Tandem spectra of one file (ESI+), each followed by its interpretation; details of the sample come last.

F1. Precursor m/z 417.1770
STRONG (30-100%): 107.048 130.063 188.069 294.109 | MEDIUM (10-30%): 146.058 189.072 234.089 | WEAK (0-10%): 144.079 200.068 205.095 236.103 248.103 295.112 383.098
Likely formula C25H24N2O4 ([M+H]+, ion C25H25N2O4+). Estimated probability 0.99. Retention 298 s.
Peak formulas, by exact mass: 294.109 = C18H16NO3+ | 234.089 = C16H12NO+ | 205.095 = C11H13N2O2+ | 200.068 = C12H10NO2+ | 188.069 = C11H10NO2+ | 146.058 = C9H8NO+ | 144.079 = C10H10N+ | 130.063 = C9H8N+ | 107.048 = C7H7O+

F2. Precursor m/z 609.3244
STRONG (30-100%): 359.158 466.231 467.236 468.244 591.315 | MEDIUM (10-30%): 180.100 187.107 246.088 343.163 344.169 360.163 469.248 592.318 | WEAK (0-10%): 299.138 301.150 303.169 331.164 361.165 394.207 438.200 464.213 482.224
Likely formula C33H44N4O7 ([M+H]+, ion C33H45N4O7+). Class: Tetrapyrroles and derivatives. Estimated probability 0.97. Retention 301 s.
Peak formulas, by exact mass: 591.315 = C33H43N4O6+ | 482.224 = C26H32N3O6+ | 468.244 = C26H34N3O5+ | 464.213 = C26H30N3O5+ | 438.200 = C24H28N3O5+ | 344.169 = C16H26NO7+ | 299.138 = C17H19N2O3+ | 246.088 = C12H12N3O3+ | 187.107 = C8H15N2O3+ | 180.100 = C10H14NO2+

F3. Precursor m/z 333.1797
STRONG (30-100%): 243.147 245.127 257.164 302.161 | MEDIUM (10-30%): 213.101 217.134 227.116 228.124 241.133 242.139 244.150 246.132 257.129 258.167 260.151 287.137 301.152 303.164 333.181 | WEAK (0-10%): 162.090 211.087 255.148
Likely formula C18H24N2O4 ([M+H]+, ion C18H25N2O4+). Estimated probability 0.91. Retention 313 s.
Peak formulas, by exact mass: 333.181 = C18H25N2O4+ precursor | 301.152 = C17H21N2O3+ | 287.137 = C16H19N2O3+ | 257.164 = C16H21N2O+ | 257.129 = C15H17N2O2+ | 255.148 = C16H19N2O+ | 245.127 = C14H17N2O2+ | 243.147 = C15H19N2O+ | 242.139 = C12H20NO4+ | 241.133 = C15H17N2O+ | 228.124 = C11H18NO4+ | 227.116 = C14H15N2O+ | 217.134 = C13H17N2O+ | 213.101 = C13H13N2O+ | 162.090 = C10H12NO+

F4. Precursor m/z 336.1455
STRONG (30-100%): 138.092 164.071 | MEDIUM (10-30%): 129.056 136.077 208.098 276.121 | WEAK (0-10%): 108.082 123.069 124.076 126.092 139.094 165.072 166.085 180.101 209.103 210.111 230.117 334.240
Ion formula C17H22NO6+; adduct and structure open. Estimated probability 0.94. Retention 329 s.
Peak formulas, by exact mass: 276.121 = C15H18NO4+ | 230.117 = C14H16NO2+ | 210.111 = C11H16NO3+ | 208.098 = C11H14NO3+ | 180.101 = C10H14NO2+ | 166.085 = C9H12NO2+ | 164.071 = C9H10NO2+ | 138.092 = C8H12NO+ | 136.077 = C8H10NO+ | 126.092 = C7H12NO+ | 124.076 = C7H10NO+

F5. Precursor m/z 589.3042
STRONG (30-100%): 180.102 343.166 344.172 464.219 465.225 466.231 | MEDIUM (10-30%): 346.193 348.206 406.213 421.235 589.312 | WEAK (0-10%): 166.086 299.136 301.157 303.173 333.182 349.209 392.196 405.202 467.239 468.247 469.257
Likely formula C33H40N4O6 ([M+H]+, ion C33H41N4O6+). Class: Tetrapyrroles and derivatives. Estimated probability 0.96. Retention 334 s.
Candidates for C33H40N4O6 [M+H]+, with the chance of each: 0.30 C=CC1=C(C)C(CC2=NC(=Cc3[nH]c(CC4NC(=O)C(C)=C4CC)c(C)c3CCC(=O)O)C(CCC(=O)O)=C2C)NC1=O | 0.70 other
Peak formulas, by exact mass: 465.225 = C28H33O6+ | 348.206 = C22H26N3O+ | 180.102 = C10H14NO2+ | 166.086 = C9H12NO2+

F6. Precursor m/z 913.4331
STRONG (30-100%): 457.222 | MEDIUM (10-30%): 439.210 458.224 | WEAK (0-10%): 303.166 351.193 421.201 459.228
Ion formula C52H65O14+; adduct and structure open. Estimated probability 0.96. Retention 341 s.
Peak formulas, by exact mass: 439.210 = C26H31O6+ | 421.201 = C26H29O5+ | 351.193 = C23H27O3+

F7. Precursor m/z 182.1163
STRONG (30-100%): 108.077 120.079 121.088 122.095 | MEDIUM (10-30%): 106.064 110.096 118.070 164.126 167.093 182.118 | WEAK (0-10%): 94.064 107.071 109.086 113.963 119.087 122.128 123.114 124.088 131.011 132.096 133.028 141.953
Ion formula C10H16NO2+; adduct and structure open. Estimated probability 0.97. Retention 342 s.
Peak formulas, by exact mass: 122.095 = C8H12N+ | 120.079 = C8H10N+ | 119.087 = C9H11+ | 110.096 = C7H12N+ | 106.064 = C7H8N+ | 94.064 = C6H8N+

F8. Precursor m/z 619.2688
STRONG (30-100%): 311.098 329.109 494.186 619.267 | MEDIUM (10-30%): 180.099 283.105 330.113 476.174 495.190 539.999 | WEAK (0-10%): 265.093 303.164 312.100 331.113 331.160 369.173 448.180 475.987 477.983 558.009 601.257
Likely formula C33H38N4O8 ([M+H]+, ion C33H39N4O8+). Class: Tetrapyrroles and derivatives. Estimated probability 0.92. Retention 345 s.
Peak formulas, by exact mass: 619.267 = C33H39N4O8+ precursor | 601.257 = C33H37N4O7+ | 494.186 = C26H28N3O7+ | 476.174 = C27H26NO7+ | 331.160 = C13H23N4O6+ | 303.164 = C12H23N4O5+

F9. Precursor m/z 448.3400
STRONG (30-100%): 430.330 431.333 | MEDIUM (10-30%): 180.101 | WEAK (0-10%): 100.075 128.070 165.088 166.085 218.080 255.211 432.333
Ion formula C27H46NO4+; adduct and structure open. Class: Steroids and steroid derivatives. Estimated probability 1.00. Retention 347 s.
Peak formulas, by exact mass: 430.330 = C27H44NO3+ | 255.211 = C19H27+ | 218.080 = C12H12NO3+ | 180.101 = C10H14NO2+ | 166.085 = C9H12NO2+ | 128.070 = C6H10NO2+ | 100.075 = C5H10NO+

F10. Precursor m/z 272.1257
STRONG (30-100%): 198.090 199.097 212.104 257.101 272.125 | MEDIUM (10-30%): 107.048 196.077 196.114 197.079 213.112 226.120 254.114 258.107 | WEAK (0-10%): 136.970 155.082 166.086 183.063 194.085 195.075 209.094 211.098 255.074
Likely formula C16H17NO3 ([M+H]+, ion C16H18NO3+). Estimated probability 0.92. Retention 351 s.
Peak formulas, by exact mass: 272.125 = C16H18NO3+ precursor | 254.114 = C16H16NO2+ | 226.120 = C15H16NO+ | 212.104 = C14H14NO+ | 209.094 = C15H13O+ | 198.090 = C13H12NO+ | 196.077 = C13H10NO+ | 166.086 = C9H12NO2+ | 107.048 = C7H7O+

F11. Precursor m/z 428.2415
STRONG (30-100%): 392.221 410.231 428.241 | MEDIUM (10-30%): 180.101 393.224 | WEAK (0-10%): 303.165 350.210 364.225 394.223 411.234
Ion formula C25H34NO5+; adduct and structure open. Estimated probability 0.99. Retention 360 s.
Candidates for C25H33NO5 [M+H]+, with the chance of each: 0.18 Cytochalasin Z11, C=C1C(C)C2C(Cc3ccccc3)NC(=O)C2(O)C(C=CCC(C)C(=O)C(C)O)C1O | 0.03 Cytochalasin Z15E, CC(=O)C(O)C(C)CC=CC1C2OC2(C)C(C)C2C(Cc3ccccc3)NC(=O)C12O | 0.79 other
Peak formulas, by exact mass: 428.241 = C25H34NO5+ precursor | 410.231 = C25H32NO4+ | 392.221 = C25H30NO3+ | 364.225 = C24H30NO2+ | 350.210 = C23H28NO2+ | 180.101 = C10H14NO2+

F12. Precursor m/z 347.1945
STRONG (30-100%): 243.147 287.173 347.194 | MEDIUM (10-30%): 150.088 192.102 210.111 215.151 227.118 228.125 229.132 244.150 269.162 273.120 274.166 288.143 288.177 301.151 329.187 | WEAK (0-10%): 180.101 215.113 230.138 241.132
Likely formula C19H26N2O4 ([M+H]+, ion C19H27N2O4+). Estimated probability 0.95. Retention 369 s.
Peak formulas, by exact mass: 347.194 = C19H27N2O4+ precursor | 329.187 = C19H25N2O3+ | 301.151 = C17H21N2O3+ | 287.173 = C17H23N2O2+ | 273.120 = C15H17N2O3+ | 269.162 = C17H21N2O+ | 243.147 = C15H19N2O+ | 241.132 = C15H17N2O+ | 230.138 = C11H20NO4+ | 229.132 = C14H17N2O+ | 227.118 = C14H15N2O+ | 210.111 = C11H16NO3+ | 192.102 = C11H14NO2+ | 180.101 = C10H14NO2+

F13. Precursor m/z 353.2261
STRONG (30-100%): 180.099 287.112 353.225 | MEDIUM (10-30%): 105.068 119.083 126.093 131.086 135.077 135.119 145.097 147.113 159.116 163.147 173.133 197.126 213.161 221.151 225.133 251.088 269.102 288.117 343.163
Not annotated. Retention 373 s.

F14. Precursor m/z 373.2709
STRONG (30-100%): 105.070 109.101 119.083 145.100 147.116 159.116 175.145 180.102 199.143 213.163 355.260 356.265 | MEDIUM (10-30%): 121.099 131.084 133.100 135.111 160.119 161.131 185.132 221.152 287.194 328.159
Ion formula C24H37O3+; adduct and structure open. Class: Steroids and steroid derivatives. Estimated probability 0.91. Retention 374 s.
Peak formulas, by exact mass: 355.260 = C24H35O2+ | 221.152 = C14H21O2+ | 213.163 = C16H21+ | 185.132 = C14H17+ | 161.131 = C12H17+ | 159.116 = C12H15+ | 147.116 = C11H15+ | 145.100 = C11H13+ | 133.100 = C10H13+ | 131.084 = C10H11+ | 109.101 = C8H13+ | 105.070 = C8H9+

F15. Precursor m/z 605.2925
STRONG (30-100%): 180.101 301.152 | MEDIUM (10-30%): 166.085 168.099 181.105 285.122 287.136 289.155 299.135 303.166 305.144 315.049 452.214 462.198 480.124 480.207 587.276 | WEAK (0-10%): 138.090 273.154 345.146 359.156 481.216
Likely formula C33H40N4O7 ([M+H]+, ion C33H41N4O7+). Class: Tetrapyrroles and derivatives. Estimated probability 0.93. Retention 376 s.
Peak formulas, by exact mass: 480.207 = C26H30N3O6+ | 462.198 = C26H28N3O5+ | 452.214 = C25H30N3O5+ | 305.144 = C11H21N4O6+ | 285.122 = C16H17N2O3+ | 273.154 = C11H21N4O4+ | 180.101 = C10H14NO2+ | 168.099 = C4H14N3O4+ | 166.085 = C9H12NO2+ | 138.090 = C8H12NO+

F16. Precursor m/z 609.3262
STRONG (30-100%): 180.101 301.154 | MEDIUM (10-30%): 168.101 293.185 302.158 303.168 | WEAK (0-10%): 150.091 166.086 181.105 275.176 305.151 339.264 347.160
Likely formula C33H44N4O7 ([M+H]+, ion C33H45N4O7+). Class: Tetrapyrroles and derivatives. Estimated probability 0.91. Retention 395 s.
Candidates for C33H44N4O7 [M+H]+, with the chance of each: 0.12 C=CC1=C(C)C(Cc2[nH]c(Cc3[nH]c(CC4NC(=O)C(C)C4CCO)c(C)c3CCC(=O)O)c(CCC(=O)O)c2C)NC1=O | 0.88 other
Peak formulas, by exact mass: 301.154 = C17H21N2O3+ | 293.185 = C16H25N2O3+ | 180.101 = C10H14NO2+ | 168.101 = C9H14NO2+ | 166.086 = C9H12NO2+ | 150.091 = C9H12NO+

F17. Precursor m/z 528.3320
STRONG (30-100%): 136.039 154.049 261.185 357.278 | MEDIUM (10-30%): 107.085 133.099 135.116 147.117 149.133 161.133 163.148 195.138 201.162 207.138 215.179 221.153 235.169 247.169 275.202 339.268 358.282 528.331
Likely formula C31H45NO6 ([M+H]+, ion C31H46NO6+). Class: Steroids and steroid derivatives. Estimated probability 0.98. Retention 402 s.
Peak formulas, by exact mass: 528.331 = C31H46NO6+ precursor | 357.278 = C24H37O2+ | 339.268 = C24H35O+ | 275.202 = C18H27O2+ | 261.185 = C17H25O2+ | 247.169 = C16H23O2+ | 235.169 = C15H23O2+ | 221.153 = C14H21O2+ | 215.179 = C16H23+ | 207.138 = C13H19O2+ | 201.162 = C15H21+ | 195.138 = C12H19O2+ | 163.148 = C12H19+ | 161.133 = C12H17+ | 154.049 = C7H8NO3+ | 149.133 = C11H17+ | 147.117 = C11H15+ | 136.039 = C7H6NO2+ | 135.116 = C10H15+ | 133.099 = C10H13+ | 107.085 = C8H11+

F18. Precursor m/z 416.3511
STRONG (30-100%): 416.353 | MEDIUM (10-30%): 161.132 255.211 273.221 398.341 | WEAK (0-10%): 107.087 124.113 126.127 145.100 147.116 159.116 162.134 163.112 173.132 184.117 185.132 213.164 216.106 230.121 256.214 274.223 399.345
[M+H]+ of C27H45NO2. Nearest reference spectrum Tomatidine, CC1CCC2(NC1)OC1CC3C4CCC5CC(O)CCC5(C)C4CCC3(C)C1C2C; the fit is partial, so an isomer is as likely. Compound class: Steroids and steroid derivatives. Retention 405 s.
Peak formulas, by exact mass: 416.353 = C27H46NO2+ precursor | 398.341 = C27H44NO+ | 273.221 = C19H29O+ | 255.211 = C19H27+ | 213.164 = C16H21+ | 185.132 = C14H17+ | 173.132 = C13H17+ | 163.112 = C11H15O+ | 161.132 = C12H17+ | 159.116 = C12H15+ | 147.116 = C11H15+ | 145.100 = C11H13+ | 126.127 = C8H16N+ | 124.113 = C8H14N+

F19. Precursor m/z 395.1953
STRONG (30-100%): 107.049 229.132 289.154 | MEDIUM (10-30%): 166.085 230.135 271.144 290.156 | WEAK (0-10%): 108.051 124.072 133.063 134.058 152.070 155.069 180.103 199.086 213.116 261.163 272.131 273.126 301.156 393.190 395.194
Likely formula C23H26N2O4 ([M+H]+, ion C23H27N2O4+). Estimated probability 0.93. Retention 409 s.
Peak formulas, by exact mass: 289.154 = C16H21N2O3+ | 261.163 = C20H21+ | 229.132 = C14H17N2O+ | 199.086 = C12H11N2O+ | 180.103 = C10H14NO2+ | 166.085 = C9H12NO2+ | 155.069 = C8H11O3+ | 152.070 = C8H10NO2+ | 134.058 = C8H8NO+ | 133.063 = C9H9O+ | 107.049 = C7H7O+

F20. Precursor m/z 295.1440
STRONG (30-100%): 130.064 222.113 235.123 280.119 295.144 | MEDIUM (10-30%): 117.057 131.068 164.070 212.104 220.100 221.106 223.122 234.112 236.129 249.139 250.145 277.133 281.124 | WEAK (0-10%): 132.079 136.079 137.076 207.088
Ion formula C18H19N2O2+; adduct and structure open. Class: Indoles and derivatives. Estimated probability 0.99. Retention 410 s.
Peak formulas, by exact mass: 295.144 = C18H19N2O2+ precursor | 277.133 = C18H17N2O+ | 249.139 = C17H17N2+ | 235.123 = C16H15N2+ | 223.122 = C15H15N2+ | 221.106 = C15H13N2+ | 164.070 = C9H10NO2+ | 132.079 = C9H10N+ | 130.064 = C9H8N+

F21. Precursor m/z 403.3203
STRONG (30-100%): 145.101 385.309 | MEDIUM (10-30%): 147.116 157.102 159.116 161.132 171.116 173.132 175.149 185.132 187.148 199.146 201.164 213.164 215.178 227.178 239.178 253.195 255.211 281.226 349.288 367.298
Likely formula C26H46O5 ([M+H-2H2O]+, ion C26H43O3+). Class: Steroids and steroid derivatives. Estimated probability 0.87. Retention 414 s.
Candidates for C26H46O5 [M+H-2H2O]+, with the chance of each: 0.19 CC(CCC(O)CCO)C1CCC2C3C(O)CC4CC(O)CCC4(C)C3CC(O)C12C | 0.10 CC(CCCC(O)CO)C1CCC2C3C(O)CC4CC(O)CCC4(C)C3CC(O)C12C (in silico) | 0.06 CC(O)C(O)CCC(C)C1CCC2C3C(O)CC4CC(O)CCC4(C)C3CC(O)C12C | 0.05 CC(CC(O)CCCO)C1CCC2C3C(O)CC4CC(O)CCC4(C)C3CC(O)C12C | 0.60 other
Peak formulas, by exact mass: 385.309 = C26H41O2+ | 367.298 = C26H39O+ | 349.288 = C26H37+ | 255.211 = C19H27+ | 227.178 = C17H23+ | 215.178 = C16H23+ | 213.164 = C16H21+ | 201.164 = C15H21+ | 199.146 = C15H19+ | 187.148 = C14H19+ | 185.132 = C14H17+ | 175.149 = C13H19+ | 173.132 = C13H17+ | 171.116 = C13H15+ | 161.132 = C12H17+ | 159.116 = C12H15+ | 157.102 = C12H13+ | 147.116 = C11H15+ | 145.101 = C11H13+

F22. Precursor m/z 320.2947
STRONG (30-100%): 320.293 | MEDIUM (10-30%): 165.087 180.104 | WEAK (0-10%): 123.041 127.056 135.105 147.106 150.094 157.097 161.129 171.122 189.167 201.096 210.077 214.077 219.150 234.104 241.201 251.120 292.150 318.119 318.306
No confident match or formula. Retention 430 s.

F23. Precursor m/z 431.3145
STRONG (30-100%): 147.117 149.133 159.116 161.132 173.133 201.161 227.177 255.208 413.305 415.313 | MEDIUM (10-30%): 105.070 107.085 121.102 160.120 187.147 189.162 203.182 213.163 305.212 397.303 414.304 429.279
Ion formula C27H43O4+; adduct and structure open. Class: Steroids and steroid derivatives. Estimated probability 0.99. Retention 435 s.
Peak formulas, by exact mass: 413.305 = C27H41O3+ | 305.212 = C19H29O3+ | 255.208 = C19H27+ | 227.177 = C17H23+ | 213.163 = C16H21+ | 201.161 = C15H21+ | 189.162 = C14H21+ | 187.147 = C14H19+ | 173.133 = C13H17+ | 161.132 = C12H17+ | 159.116 = C12H15+ | 149.133 = C11H17+ | 147.117 = C11H15+ | 121.102 = C9H13+ | 107.085 = C8H11+ | 105.070 = C8H9+

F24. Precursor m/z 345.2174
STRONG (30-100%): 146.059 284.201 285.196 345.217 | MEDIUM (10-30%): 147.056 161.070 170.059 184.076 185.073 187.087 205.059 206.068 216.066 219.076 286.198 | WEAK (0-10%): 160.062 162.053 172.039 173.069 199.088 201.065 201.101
Likely formula C20H28N2O3 ([M+H]+, ion C20H29N2O3+). Estimated probability 0.84. Retention 436 s.
Peak formulas, by exact mass: 345.217 = C20H29N2O3+ precursor | 285.196 = C18H25N2O+ | 284.201 = C19H26NO+ | 219.076 = C11H11N2O3+ | 216.066 = C12H10NO3+ | 205.059 = C10H9N2O3+ | 201.101 = C12H13N2O+ | 201.065 = C11H9N2O2+ | 199.088 = C12H11N2O+ | 187.087 = C11H11N2O+ | 184.076 = C12H10NO+ | 173.069 = C10H9N2O+ | 172.039 = C10H6NO2+ | 170.059 = C11H8NO+ | 162.053 = C9H8NO2+ | 161.070 = C9H9N2O+ | 147.056 = C8H7N2O+ | 146.059 = C9H8NO+

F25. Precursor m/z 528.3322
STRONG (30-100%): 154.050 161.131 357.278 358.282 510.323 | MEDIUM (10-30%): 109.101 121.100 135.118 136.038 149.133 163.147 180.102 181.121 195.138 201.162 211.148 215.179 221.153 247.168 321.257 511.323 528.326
Likely formula C31H45NO6 ([M+H]+, ion C31H46NO6+). Class: Steroids and steroid derivatives. Estimated probability 0.95. Retention 440 s.
Peak formulas, by exact mass: 528.326 = C31H46NO6+ precursor | 510.323 = C31H44NO5+ | 357.278 = C24H37O2+ | 321.257 = C24H33+ | 247.168 = C16H23O2+ | 221.153 = C14H21O2+ | 215.179 = C16H23+ | 211.148 = C16H19+ | 201.162 = C15H21+ | 195.138 = C12H19O2+ | 181.121 = C11H17O2+ | 180.102 = C10H14NO2+ | 163.147 = C12H19+ | 161.131 = C12H17+ | 154.050 = C7H8NO3+ | 149.133 = C11H17+ | 136.038 = C7H6NO2+ | 135.118 = C10H15+ | 121.100 = C9H13+ | 109.101 = C8H13+

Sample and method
The study covers: Homo sapiens, Rattus norvegicus
Mass spectrometer: maXis
Preparation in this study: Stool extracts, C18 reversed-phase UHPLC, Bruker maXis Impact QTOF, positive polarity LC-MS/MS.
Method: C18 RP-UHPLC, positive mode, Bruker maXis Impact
Material: stool
Data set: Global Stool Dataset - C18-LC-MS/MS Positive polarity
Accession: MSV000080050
